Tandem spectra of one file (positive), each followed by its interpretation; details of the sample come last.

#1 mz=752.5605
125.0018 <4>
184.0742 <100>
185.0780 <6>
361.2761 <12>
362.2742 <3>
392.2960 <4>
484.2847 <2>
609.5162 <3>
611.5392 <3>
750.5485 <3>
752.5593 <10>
Composition C43H79NO7P+; not identified further. Class: Glycerophospholipids. Observed at 11.7 min.
Peak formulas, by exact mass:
752.5593: precursor
361.2761: C23H37O3+
184.0742: C5H15NO4P+

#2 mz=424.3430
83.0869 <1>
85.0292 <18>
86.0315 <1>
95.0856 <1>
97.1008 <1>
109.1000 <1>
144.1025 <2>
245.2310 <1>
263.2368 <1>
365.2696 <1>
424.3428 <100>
Composition C25H46NO4+; not identified further. Class: Fatty Acyls. Observed at 8.2 min.
Peak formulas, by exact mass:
424.3428: precursor
144.1025: C7H14NO2+
95.0856: C7H11+
85.0292: C4H5O2+

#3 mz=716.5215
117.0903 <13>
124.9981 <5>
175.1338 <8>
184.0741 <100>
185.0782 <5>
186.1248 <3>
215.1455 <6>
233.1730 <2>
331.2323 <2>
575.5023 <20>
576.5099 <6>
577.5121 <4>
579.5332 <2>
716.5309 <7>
Composition C39H75NO8P+; not identified further. Class: Glycerophospholipids. Observed at 11.6 min.
Peak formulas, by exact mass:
716.5309: precursor
575.5023: C37H67O4+
184.0741: C5H15NO4P+
175.1338: C9H19O3+

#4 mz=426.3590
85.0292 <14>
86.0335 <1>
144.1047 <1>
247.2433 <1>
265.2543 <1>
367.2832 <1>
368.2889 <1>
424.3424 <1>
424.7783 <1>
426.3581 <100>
Composition C25H48NO4+; not identified further. Class: Fatty Acyls. Observed at 8.7 min.
Peak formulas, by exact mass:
426.3581: precursor
265.2543: C18H33O+
247.2433: C18H31+
85.0292: C4H5O2+

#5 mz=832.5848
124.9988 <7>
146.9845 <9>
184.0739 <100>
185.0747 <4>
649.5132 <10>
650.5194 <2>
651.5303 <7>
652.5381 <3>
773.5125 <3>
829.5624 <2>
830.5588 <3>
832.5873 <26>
Ion C48H83NO8P+, likely [M+H]+ of C48H82NO8P; structure open. Class: Glycerophospholipids. Observed at 11.5 min.
Peak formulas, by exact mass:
832.5873: precursor
184.0739: C5H15NO4P+
146.9845: C4H4O4P+

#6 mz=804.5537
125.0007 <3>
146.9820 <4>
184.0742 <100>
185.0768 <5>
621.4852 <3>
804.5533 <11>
Lipid PC 38:7 (C46H78NO8P, [M+H]+); chains and positions are not fixed. Observed at 12.9 min.
Peak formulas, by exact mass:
804.5533: precursor
184.0742: C5H15NO4P+

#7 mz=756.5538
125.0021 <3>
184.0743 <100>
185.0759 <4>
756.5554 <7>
Ion C42H79NO8P+, likely [M+H]+ of C42H78NO8P; structure open. Class: Glycerophospholipids. Observed at 11.3 min.
Peak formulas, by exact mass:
756.5554: precursor
184.0743: C5H15NO4P+

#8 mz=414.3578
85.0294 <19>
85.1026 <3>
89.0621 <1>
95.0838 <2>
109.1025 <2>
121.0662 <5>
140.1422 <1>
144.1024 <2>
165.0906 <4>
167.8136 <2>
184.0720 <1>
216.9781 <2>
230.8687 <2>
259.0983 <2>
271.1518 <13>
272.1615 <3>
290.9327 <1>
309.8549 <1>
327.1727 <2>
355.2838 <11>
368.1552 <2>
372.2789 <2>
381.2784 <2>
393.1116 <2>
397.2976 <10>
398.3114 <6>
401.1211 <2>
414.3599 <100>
Lipid: CAR 17:0 (C24H47NO4, [M+H]+). Branching and the place of the chain on the backbone are not determined. Observed at 9.0 min.
Peak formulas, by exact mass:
414.3599: precursor
355.2838: C21H39O4+ (loss of C3H9N)
165.0906: C10H13O2+
144.1024: C7H14NO2+
109.1025: C8H13+
85.0294: C4H5O2+

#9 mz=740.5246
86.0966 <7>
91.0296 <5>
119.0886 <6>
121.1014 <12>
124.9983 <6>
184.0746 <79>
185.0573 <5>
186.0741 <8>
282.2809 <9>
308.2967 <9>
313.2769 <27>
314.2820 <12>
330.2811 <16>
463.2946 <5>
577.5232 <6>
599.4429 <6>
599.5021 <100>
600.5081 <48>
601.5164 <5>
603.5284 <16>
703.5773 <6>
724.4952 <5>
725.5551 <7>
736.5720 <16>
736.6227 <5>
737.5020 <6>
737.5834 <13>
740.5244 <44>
Composition C41H75NO8P+; not identified further. Class: Glycerophospholipids. Observed at 10.4 min.
Peak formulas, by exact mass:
740.5244: precursor
724.4952: C40H71NO8P+ (loss of CH4)
599.5021: C39H67O4+
599.4429: C34H64O6P+
330.2811: C22H36NO+
313.2769: C22H35N+•
308.2967: C20H38NO+
282.2809: C18H36NO+
185.0573: C5H14O5P+
184.0746: C5H15NO4P+
121.1014: C9H13+
86.0966: C5H12N+

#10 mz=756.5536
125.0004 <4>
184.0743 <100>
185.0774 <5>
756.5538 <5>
Ion C42H79NO8P+, likely [M+H]+ of C42H78NO8P; structure open. Class: Glycerophospholipids. Observed at 10.8 min.
Peak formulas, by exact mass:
756.5538: precursor
184.0743: C5H15NO4P+

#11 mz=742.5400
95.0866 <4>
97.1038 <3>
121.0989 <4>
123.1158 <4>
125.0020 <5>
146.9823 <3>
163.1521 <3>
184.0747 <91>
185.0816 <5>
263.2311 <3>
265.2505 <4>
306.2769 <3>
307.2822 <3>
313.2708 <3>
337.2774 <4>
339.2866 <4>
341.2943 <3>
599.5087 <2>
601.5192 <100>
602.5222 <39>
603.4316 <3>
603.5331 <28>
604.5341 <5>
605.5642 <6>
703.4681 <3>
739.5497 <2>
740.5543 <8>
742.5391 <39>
Composition C41H77NO8P+; not identified further. Class: Glycerophospholipids. Observed at 11.6 min.
Peak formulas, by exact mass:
742.5391: precursor
601.5192: C39H69O4+
185.0816: C9H13O4+
184.0747: C5H15NO4P+
95.0866: C7H11+

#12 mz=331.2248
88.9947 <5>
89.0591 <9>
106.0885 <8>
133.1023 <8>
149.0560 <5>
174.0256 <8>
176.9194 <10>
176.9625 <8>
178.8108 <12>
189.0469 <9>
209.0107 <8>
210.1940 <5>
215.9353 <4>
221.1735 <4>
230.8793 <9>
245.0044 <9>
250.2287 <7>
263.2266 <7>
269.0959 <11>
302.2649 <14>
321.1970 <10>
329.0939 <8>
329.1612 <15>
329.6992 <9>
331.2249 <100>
Not annotated. Observed at 9.8 min.

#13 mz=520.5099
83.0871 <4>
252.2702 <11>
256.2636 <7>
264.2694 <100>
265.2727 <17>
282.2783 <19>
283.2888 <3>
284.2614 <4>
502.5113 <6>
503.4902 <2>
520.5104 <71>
Head-group and chain ions give ceramide: Cer 18:1;O2/16:0, C34H67NO3, [M+H-H2O]+. Observed at 12.7 min.
Peak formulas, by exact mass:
520.5104: precursor
264.2694: C18H34N+
256.2636: C16H34NO+
252.2702: C17H34N+

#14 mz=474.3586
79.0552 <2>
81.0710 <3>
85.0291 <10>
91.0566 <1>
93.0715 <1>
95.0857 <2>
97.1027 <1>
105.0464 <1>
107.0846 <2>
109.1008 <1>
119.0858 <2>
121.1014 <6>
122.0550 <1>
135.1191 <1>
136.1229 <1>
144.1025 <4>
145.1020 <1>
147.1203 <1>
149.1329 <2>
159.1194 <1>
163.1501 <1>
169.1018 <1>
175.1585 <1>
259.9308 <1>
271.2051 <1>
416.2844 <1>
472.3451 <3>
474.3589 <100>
Composition C29H48NO4+; not identified further. Observed at 8.5 min.
Peak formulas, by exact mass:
474.3589: precursor
271.2051: C19H27O+
169.1018: C13H13+
149.1329: C11H17+
145.1020: C11H13+
144.1025: C7H14NO2+
121.1014: C9H13+
119.0858: C9H11+
109.1008: C8H13+
95.0857: C7H11+
85.0291: C4H5O2+
81.0710: C6H9+
79.0552: C6H7+

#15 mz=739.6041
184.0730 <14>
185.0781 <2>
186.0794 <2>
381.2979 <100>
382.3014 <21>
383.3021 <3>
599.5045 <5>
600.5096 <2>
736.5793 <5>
Composition C42H84NaO8+; not identified further. Observed at 10.9 min.
Peak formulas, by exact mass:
381.2979: C21H42NaO4+
184.0730: C9H12O4+•

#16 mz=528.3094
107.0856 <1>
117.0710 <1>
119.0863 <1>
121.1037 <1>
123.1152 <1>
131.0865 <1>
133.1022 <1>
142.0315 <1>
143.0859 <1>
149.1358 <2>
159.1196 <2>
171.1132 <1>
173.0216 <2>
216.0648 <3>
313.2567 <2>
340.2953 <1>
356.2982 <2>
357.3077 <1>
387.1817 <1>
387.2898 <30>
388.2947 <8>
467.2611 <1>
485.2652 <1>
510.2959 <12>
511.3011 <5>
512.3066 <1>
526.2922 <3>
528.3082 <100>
LPE 22:5, C27H46NO7P, [M+H]+; lysophosphatidylethanolamine by its class-specific fragments. Double-bond position and branching are not determined. Observed at 8.1 min.
Peak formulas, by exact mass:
528.3082: precursor
485.2652: C25H42O7P+ (loss of C2H5N)
387.2898: C25H39O3+
216.0648: C5H15NO6P+
173.0216: C3H10O6P+
143.0859: C11H11+
133.1022: C10H13+
131.0865: C10H11+
119.0863: C9H11+

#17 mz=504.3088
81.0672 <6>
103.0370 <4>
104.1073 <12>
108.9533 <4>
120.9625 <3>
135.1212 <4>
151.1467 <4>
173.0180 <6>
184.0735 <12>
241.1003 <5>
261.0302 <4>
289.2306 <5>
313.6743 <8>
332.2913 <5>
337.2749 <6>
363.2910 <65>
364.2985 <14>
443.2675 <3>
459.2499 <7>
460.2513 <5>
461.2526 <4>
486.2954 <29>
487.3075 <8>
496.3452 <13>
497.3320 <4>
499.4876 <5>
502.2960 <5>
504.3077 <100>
Composition C25H47NO7P+; not identified further. Class: Glycerophospholipids. Observed at 8.2 min.
Peak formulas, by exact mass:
504.3077: precursor
487.3075: C25H46NO6P+•
459.2499: C23H40O7P+ (loss of C2H7N)
364.2985: C19H43NO3P+
363.2910: C23H39O3+
337.2749: C21H37O3+
241.1003: C12H18O3P+
184.0735: C5H15NO4P+
104.1073: C5H14NO+

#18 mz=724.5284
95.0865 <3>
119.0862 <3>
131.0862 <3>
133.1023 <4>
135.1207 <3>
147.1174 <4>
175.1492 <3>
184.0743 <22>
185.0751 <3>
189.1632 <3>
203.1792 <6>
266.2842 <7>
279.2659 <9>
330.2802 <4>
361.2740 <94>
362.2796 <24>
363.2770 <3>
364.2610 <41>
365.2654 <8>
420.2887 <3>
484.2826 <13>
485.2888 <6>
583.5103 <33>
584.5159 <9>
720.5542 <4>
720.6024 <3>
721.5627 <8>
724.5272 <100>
Composition C41H75NO7P+; not identified further. Class: Glycerophospholipids. Observed at 11.6 min.
Peak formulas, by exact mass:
724.5272: precursor
583.5103: C39H67O3+
484.2826: C25H43NO6P+
364.2610: C18H39NO4P+
361.2740: C23H37O3+
266.2842: C18H36N+
203.1792: C15H23+
184.0743: C5H15NO4P+
147.1174: C11H15+
133.1023: C10H13+

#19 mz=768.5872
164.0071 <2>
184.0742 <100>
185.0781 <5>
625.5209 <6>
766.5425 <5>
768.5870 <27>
[M+H]+ of PC O-36:4, C44H82NO7P (rule-based lipid annotation). Only the total of carbons and double bonds is known. Observed at 12.0 min.
Peak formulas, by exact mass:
768.5870: precursor
184.0742: C5H15NO4P+

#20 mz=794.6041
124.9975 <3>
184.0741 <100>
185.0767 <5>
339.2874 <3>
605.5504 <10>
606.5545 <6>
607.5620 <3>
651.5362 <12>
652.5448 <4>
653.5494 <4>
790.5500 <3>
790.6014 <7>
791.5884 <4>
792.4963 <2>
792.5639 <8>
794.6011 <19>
Lipid: PC O-38:5 (C46H84NO7P, [M+H]+). Sum composition; the individual chains are not resolved. Observed at 12.0 min.
Peak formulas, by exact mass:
794.6011: precursor
605.5504: C39H73O4+
184.0741: C5H15NO4P+

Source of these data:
Organism: Mus musculus
Instrument: maXis
Treatment: control with PIC
Material: placenta
Dataset: CalTech murine model autism study
Repository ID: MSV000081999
